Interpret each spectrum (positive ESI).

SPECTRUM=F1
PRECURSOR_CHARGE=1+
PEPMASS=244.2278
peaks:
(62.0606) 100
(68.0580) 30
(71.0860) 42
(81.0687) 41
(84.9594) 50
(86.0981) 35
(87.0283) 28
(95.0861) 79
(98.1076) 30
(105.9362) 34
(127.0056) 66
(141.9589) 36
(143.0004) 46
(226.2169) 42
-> Lipid: NAE 12:0 (C14H29NO2, [M+H]+). The spectrum gives chain length, not branching or attachment site. Retention 471 s.
Peak assignments: 62.0606 C2H8NO+ loss of C12H22O; 71.0860 C5H11+ loss of C9H19NO2; 95.0861 C7H11+ loss of C7H19NO2; 226.2169 C14H28NO+ loss of H2O

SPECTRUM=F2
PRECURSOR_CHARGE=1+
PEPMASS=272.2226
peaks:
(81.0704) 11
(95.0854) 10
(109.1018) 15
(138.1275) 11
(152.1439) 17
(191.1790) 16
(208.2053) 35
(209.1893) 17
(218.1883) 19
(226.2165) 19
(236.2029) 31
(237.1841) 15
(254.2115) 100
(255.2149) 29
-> Ion C15H30NO3+, likely [M+H]+ of C15H29NO3; structure open. Retention 405 s.
Chance of each structure for C15H29NO3 [M+H]+: 15-amino-15-oxopentadecanoic acid, NC(=O)CCCCCCCCCCCCCC(=O)O (in silico) (16%); not listed (84%)
Peak assignments: 81.0704 C6H9+ loss of C9H21NO3; 95.0854 C7H11+ loss of C8H19NO3; 109.1018 C8H13+ loss of C7H17NO3; 138.1275 C9H16N+ loss of C6H14O3; 152.1439 C10H18N+ loss of C5H12O3; 191.1790 C14H23+ loss of CH7NO3; 208.2053 C14H26N+ loss of CH2O2 + H2O; 209.1893 C14H25O+ loss of CH5NO2; 226.2165 C14H28NO+ loss of CH2O2; 236.2029 C15H26NO+ loss of 2 H2O; 237.1841 C15H25O2+ loss of H2O + NH3; 254.2115 C15H28NO2+ loss of H2O

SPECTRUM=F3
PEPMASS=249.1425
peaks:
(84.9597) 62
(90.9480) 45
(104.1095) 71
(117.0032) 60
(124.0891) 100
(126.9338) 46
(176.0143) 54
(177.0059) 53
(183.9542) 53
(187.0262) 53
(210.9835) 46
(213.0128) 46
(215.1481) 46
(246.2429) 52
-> Unknown. Retention 412 s.

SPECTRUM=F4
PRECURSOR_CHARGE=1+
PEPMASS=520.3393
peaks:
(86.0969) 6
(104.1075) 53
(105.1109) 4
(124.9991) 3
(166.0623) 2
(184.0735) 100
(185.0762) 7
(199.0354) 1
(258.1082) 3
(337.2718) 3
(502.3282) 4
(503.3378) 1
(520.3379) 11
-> Fragments are those of a lysophosphatidylcholine. Mass fits LPC 18:2, C26H50NO7P, as [M+H]+. Retention 486 s.
Peak assignments: 86.0969 C5H12N+; 104.1075 C5H14NO+; 184.0735 C5H15NO4P+; 502.3282 C26H49NO6P+ loss of H2O; 520.3379 C26H51NO7P+ precursor

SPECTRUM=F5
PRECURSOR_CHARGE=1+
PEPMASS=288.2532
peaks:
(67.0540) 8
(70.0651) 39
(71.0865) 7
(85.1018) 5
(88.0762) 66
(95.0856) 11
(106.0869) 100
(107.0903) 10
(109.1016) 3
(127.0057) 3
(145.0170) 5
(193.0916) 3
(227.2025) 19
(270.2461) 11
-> [M+H]+ of Lauryl diethanolamide (C16H33NO3); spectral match. CCCCCCCCCCCC(=O)N(CCO)CCO The spectrum does not place double bonds or branches. Class: Fatty Acyls. Retention 460 s.
Peak assignments: 67.0540 C5H7+; 70.0651 C4H8N+; 71.0865 C5H11+; 85.1018 C6H13+; 88.0762 C4H10NO+; 95.0856 C7H11+ loss of C9H23NO3; 106.0869 C4H12NO2+ loss of C12H22O; 109.1016 C8H13+ loss of C8H21NO3; 227.2025 C14H27O2+ loss of C2H7NO

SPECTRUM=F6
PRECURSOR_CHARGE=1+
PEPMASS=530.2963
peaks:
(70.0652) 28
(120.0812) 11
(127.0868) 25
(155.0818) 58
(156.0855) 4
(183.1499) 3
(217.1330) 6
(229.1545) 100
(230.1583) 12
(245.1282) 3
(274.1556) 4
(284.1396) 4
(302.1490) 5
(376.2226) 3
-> Ion C27H40N5O6+, likely [M+H]+ of C27H39N5O6; structure open. Likely class: Polypeptides. Retention 285 s.
Chance of each structure for C27H39N5O6 [M+H]+: CCC(C)C(NC(=O)C1CCCN1C(=O)C(Cc1ccccc1)NC(=O)C1CCCN1C(=O)CN)C(=O)O (49%); CC(C)CC(NC(=O)C1CCCN1C(=O)C(Cc1ccccc1)NC(=O)C1CCCN1C(=O)CN)C(=O)O (21%); not listed (30%)
Peak assignments: 70.0652 C4H8N+; 120.0812 C8H10N+; 127.0868 C6H11N2O+; 155.0818 C7H11N2O2+; 229.1545 C11H21N2O3+; 284.1396 C16H18N3O2+

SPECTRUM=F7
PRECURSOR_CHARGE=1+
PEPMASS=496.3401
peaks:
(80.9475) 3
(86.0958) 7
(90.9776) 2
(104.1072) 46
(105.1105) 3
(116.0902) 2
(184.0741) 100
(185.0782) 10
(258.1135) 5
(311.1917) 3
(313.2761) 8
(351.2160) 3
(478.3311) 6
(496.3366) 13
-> Lipid: LPC 16:0 (C24H50NO7P, [M+H]+). Branching and the place of the chain on the backbone are not determined. Retention 507 s.
Peak assignments: 86.0958 C5H12N+; 104.1072 C5H14NO+; 184.0741 C5H15NO4P+; 313.2761 C19H37O3+ loss of C5H14NO4P; 478.3311 C24H49NO6P+ loss of H2O; 496.3366 C24H51NO7P+ precursor

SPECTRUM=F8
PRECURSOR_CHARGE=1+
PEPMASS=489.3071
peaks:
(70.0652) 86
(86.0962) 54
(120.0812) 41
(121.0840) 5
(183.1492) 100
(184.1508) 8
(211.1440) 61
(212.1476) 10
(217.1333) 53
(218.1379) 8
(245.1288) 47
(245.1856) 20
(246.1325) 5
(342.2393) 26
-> Ion C26H41N4O5+, likely [M+H]+ of C26H40N4O5; structure open. Likely class: Polypeptides. Retention 303 s.
Chance of each structure for C26H40N4O5 [M+H]+: CCC(C)C(NC(=O)C(NC(=O)C1CCCN1C(=O)C(N)Cc1ccccc1)C(C)CC)C(=O)O (in silico) (8%); CCC(C)C(NC(=O)C1CCCN1C(=O)C(N)Cc1ccccc1)C(=O)NC(CC(C)C)C(=O)O (in silico) (4%); CCC(C)C(NC(=O)C(CC(C)C)NC(=O)C1CCCN1C(=O)C(N)Cc1ccccc1)C(=O)O (in silico) (3%); not listed (85%)
Peak assignments: 70.0652 C4H8N+; 86.0962 C5H12N+; 120.0812 C8H10N+; 183.1492 C10H19N2O+; 211.1440 C11H19N2O2+; 217.1333 C13H17N2O+; 245.1288 C14H17N2O2+; 245.1856 C12H25N2O3+; 342.2393 C17H32N3O4+ loss of C9H9NO

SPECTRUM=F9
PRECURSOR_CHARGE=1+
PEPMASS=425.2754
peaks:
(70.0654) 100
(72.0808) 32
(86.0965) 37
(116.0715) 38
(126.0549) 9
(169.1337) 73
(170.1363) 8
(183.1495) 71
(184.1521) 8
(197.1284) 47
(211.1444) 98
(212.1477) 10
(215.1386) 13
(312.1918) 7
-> Ion C21H37N4O5+, likely [M+H]+ of C21H36N4O5; structure open. Retention 252 s.
Chance of each structure for C21H36N4O5 [M+H]+: CC(C)CC(N)C(=O)N1CCCC1C(=O)NC(C(=O)N1CCCC1C(=O)O)C(C)C (in silico) (11%); CCC(C)C(N)C(=O)N1CCCC1C(=O)NC(C(=O)N1CCCC1C(=O)O)C(C)C (in silico) (3%); not listed (86%)
Peak assignments: 70.0654 C4H8N+; 72.0808 C4H10N+; 86.0965 C5H12N+; 116.0715 C5H10NO2+; 126.0549 C6H8NO2+; 169.1337 C9H17N2O+; 183.1495 C10H19N2O+; 197.1284 C10H17N2O2+; 211.1444 C11H19N2O2+; 215.1386 C10H19N2O3+; 312.1918 C15H26N3O4+ loss of C6H11NO

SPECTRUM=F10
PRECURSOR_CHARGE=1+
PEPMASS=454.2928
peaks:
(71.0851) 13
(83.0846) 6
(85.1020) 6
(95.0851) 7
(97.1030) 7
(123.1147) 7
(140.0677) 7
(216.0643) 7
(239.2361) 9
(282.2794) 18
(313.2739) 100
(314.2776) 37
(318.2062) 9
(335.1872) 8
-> LPE 16:0, C21H44NO7P, [M+H]+; lysophosphatidylethanolamine by its class-specific fragments. The spectrum gives chain length, not branching or attachment site. Retention 503 s.
Peak assignments: 71.0851 C5H11+; 85.1020 C6H13+; 95.0851 C7H11+; 216.0643 C5H15NO6P+; 282.2794 C18H36NO+ loss of C3H9O6P; 313.2739 C19H37O3+ loss of C2H8NO4P; 318.2062 C19H28NO3+ loss of C2H17O4P

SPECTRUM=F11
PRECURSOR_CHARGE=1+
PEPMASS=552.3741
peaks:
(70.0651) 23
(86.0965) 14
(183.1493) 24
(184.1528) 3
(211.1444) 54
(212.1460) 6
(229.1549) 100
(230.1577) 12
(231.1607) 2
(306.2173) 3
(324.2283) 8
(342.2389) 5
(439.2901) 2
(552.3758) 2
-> Ion C28H50N5O6+, likely [M+H]+ of C28H49N5O6; structure open. Likely class: Carboxylic acids and derivatives. Retention 305 s.
Chance of each structure for C28H49N5O6 [M+H]+: CC(C)CC(N)C(=O)N1CCCC1C(=O)NC(CC(C)C)C(=O)N1CCCC1C(=O)NC(CC(C)C)C(=O)O (33%); CCC(C)C(N)C(=O)N1CCCC1C(=O)NC(C(=O)N1CCCC1C(=O)NC(C(=O)O)C(C)CC)C(C)CC (in silico) (10%); not listed (57%)
Peak assignments: 70.0651 C4H8N+; 86.0965 C5H12N+; 183.1493 C10H19N2O+; 211.1444 C11H19N2O2+; 229.1549 C11H21N2O3+; 324.2283 C17H30N3O3+; 342.2389 C17H32N3O4+; 552.3758 C28H50N5O6+ precursor

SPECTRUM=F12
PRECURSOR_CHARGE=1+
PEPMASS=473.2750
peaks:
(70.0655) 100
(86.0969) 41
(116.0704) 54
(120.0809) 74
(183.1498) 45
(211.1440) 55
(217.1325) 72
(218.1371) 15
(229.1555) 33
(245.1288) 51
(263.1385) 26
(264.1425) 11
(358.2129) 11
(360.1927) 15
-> Ion C25H37N4O5+, likely [M+H]+ of C25H36N4O5; structure open. Likely class: Polypeptides. Retention 282 s.
Chance of each structure for C25H36N4O5 [M+H]+: CC(C)CC(N)C(=O)N1CCCC1C(=O)NC(Cc1ccccc1)C(=O)N1CCCC1C(=O)O (in silico) (12%); CCC(C)C(N)C(=O)N1CCCC1C(=O)NC(Cc1ccccc1)C(=O)N1CCCC1C(=O)O (in silico) (6%); not listed (82%)
Peak assignments: 70.0655 C4H8N+; 86.0969 C5H12N+; 116.0704 C5H10NO2+; 120.0809 C8H10N+; 183.1498 C10H19N2O+; 211.1440 C11H19N2O2+; 229.1555 C11H21N2O3+; 245.1288 C14H17N2O2+; 263.1385 C14H19N2O3+; 358.2129 C20H28N3O3+ loss of C5H9NO2; 360.1927 C19H26N3O4+ loss of C6H11NO

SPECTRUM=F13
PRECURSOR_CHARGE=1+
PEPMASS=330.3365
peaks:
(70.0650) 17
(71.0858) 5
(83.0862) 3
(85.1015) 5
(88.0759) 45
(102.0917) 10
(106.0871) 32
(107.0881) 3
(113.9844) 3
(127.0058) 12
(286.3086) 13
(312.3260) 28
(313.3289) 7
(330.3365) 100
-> Composition C20H44NO2+; not identified further. Retention 472 s.
Peak assignments: 71.0858 C5H11+; 83.0862 C6H11+; 85.1015 C6H13+; 312.3260 C20H42NO+ loss of H2O; 330.3365 C20H44NO2+ precursor

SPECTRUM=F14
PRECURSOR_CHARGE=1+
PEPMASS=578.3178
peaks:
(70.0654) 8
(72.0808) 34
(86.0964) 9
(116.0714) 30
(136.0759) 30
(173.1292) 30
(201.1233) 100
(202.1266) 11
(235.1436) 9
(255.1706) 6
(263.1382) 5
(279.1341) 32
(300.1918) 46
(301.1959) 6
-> Composition C28H44N5O8+; not identified further. Likely class: Carboxylic acids and derivatives. Retention 257 s.
Peak assignments: 70.0654 C4H8N+; 72.0808 C4H10N+; 86.0964 C5H12N+; 116.0714 C5H10NO2+; 136.0759 C8H10NO+; 173.1292 C8H17N2O2+; 201.1233 C9H17N2O3+; 255.1706 C13H23N2O3+; 279.1341 C14H19N2O4+; 300.1918 C14H26N3O4+

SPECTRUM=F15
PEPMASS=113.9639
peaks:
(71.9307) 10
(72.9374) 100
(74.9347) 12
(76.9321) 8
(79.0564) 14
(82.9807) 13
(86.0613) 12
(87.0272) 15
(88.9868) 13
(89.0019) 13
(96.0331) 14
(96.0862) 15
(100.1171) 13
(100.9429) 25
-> Not annotated. Retention 435 s.

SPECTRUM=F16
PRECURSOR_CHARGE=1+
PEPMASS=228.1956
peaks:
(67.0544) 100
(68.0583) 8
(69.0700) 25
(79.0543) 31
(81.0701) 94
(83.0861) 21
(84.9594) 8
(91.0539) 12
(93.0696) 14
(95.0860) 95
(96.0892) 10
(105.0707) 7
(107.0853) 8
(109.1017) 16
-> Composition C13H26NO2+; not identified further. Retention 394 s.
Peak assignments: 67.0544 C5H7+ loss of C8H19NO2; 69.0700 C5H9+ loss of C8H17NO2; 79.0543 C6H7+ loss of C7H19NO2; 81.0701 C6H9+ loss of C7H17NO2; 83.0861 C6H11+ loss of C7H15NO2; 91.0539 C7H7+ loss of C6H19NO2; 93.0696 C7H9+ loss of C6H17NO2; 95.0860 C7H11+ loss of C6H15NO2; 105.0707 C8H9+ loss of C5H17NO2; 107.0853 C8H11+ loss of C5H15NO2; 109.1017 C8H13+ loss of C5H13NO2

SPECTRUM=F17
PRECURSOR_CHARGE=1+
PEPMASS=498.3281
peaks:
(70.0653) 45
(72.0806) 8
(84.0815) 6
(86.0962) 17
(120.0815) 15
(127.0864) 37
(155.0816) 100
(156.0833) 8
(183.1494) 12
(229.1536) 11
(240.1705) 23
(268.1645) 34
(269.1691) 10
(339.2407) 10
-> Ion C24H44N5O6+, likely [M+H]+ of C24H43N5O6; structure open. Likely class: Polypeptides. Retention 276 s.
Peak assignments: 70.0653 C4H8N+; 72.0806 C4H10N+; 84.0815 C5H10N+; 86.0962 C5H12N+; 120.0815 C8H10N+; 127.0864 C6H11N2O+; 155.0816 C7H11N2O2+; 183.1494 C10H19N2O+; 240.1705 C12H22N3O2+; 339.2407 C17H31N4O3+ loss of C7H13NO3

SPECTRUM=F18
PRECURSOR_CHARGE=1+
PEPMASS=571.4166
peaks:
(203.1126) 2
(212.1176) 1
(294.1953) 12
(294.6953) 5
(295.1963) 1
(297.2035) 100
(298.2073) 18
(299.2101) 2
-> Composition C30H60NaO8+; not identified further. Likely class: Glycerolipids. Retention 516 s.
Peak assignments: 297.2035 C15H30NaO4+

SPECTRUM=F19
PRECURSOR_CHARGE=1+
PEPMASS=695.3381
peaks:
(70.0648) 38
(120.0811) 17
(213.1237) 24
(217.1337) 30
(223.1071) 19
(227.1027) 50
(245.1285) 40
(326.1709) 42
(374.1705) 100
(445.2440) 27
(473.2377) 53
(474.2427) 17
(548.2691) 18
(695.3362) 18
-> Ion C35H47N6O9+, likely [M+H]+ of C35H46N6O9; structure open. Retention 286 s.
Chance of each structure for C35H46N6O9 [M+H]+: CC(C)C(NC(=O)C(CCC(=O)O)NC(=O)C1CCCN1C(=O)C(N)Cc1ccccc1)C(=O)NC(Cc1ccccc1)C(=O)NCC(=O)O (in silico) (23%); not listed (77%)
Peak assignments: 70.0648 C4H8N+; 120.0811 C8H10N+; 213.1237 C10H17N2O3+; 217.1337 C13H17N2O+; 227.1027 C10H15N2O4+; 245.1285 C14H17N2O2+; 473.2377 C19H33N6O8+; 695.3362 C35H47N6O9+ precursor

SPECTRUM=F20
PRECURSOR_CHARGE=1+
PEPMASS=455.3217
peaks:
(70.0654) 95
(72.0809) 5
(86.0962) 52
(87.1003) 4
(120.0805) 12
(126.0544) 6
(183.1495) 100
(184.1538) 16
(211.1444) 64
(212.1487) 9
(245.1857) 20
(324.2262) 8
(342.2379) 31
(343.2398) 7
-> Ion C23H43N4O5+, likely [M+H]+ of C23H42N4O5; structure open. Retention 298 s.
Chance of each structure for C23H42N4O5 [M+H]+: CC(C)CC(N)C(=O)N1CCCC1C(=O)NC(CC(C)C)C(=O)NC(CC(C)C)C(=O)O (9%); CCC(C)C(N)C(=O)N1CCCC1C(=O)NC(C(=O)NC(C(=O)O)C(C)CC)C(C)CC (in silico) (4%); not listed (87%)
Peak assignments: 70.0654 C4H8N+; 72.0809 C4H10N+; 86.0962 C5H12N+; 120.0805 C8H10N+; 183.1495 C10H19N2O+; 211.1444 C11H19N2O2+; 245.1857 C12H25N2O3+; 342.2379 C17H32N3O4+ loss of C6H11NO

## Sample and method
Species: Penicillium camemberti
MS platform: impact
This injection: strain: SAM3; medium: cheese curd agar; treatment: monoculture (no partner)
Data set: Fungi IKproject pooledbiologicalreplicates MS2
